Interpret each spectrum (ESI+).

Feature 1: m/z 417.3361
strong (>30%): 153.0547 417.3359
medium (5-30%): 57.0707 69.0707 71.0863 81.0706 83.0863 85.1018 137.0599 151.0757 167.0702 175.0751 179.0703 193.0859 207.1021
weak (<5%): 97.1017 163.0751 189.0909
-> Composition C27H45O3+; not identified further. Observed at 4.8 min.
Peak assignments: 57.0707 C4H9+; 69.0707 C5H9+; 71.0863 C5H11+; 81.0706 C6H9+; 83.0863 C6H11+; 85.1018 C6H13+; 97.1017 C7H13+; 137.0599 C8H9O2+; 151.0757 C9H11O2+; 153.0547 C8H9O3+; 163.0751 C10H11O2+; 167.0702 C9H11O3+; 175.0751 C11H11O2+; 179.0703 C10H11O3+; 189.0909 C12H13O2+; 193.0859 C11H13O3+; 207.1021 C12H15O3+; 417.3359 C27H45O3+ precursor

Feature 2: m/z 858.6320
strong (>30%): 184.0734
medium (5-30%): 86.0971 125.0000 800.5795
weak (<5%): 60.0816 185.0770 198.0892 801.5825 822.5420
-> Formula only (level 4): ion C51H89NO7P+; adduct uncertain. Observed at 5.1 min.
Peak assignments: 86.0971 C5H12N+; 125.0000 C2H6O4P+; 800.5795 C48H81O7P+•

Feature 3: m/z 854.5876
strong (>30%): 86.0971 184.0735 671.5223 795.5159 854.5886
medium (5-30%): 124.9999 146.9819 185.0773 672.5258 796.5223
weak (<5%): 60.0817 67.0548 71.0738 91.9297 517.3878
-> Best formula C45H86NO10P as [M+Na]+; not identified further. Observed at 5.3 min.
Peak assignments: 86.0971 C5H12N+; 146.9819 C2H5NaO4P+; 795.5159 C42H77NaO10P+ loss of C3H9N; 796.5223 C42H78NaO10P+•; 854.5886 C45H86NNaO10P+ precursor

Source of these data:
Organism: Homo sapiens
Material: plasma
Extract: chloroform/methanol (2:1)
Study: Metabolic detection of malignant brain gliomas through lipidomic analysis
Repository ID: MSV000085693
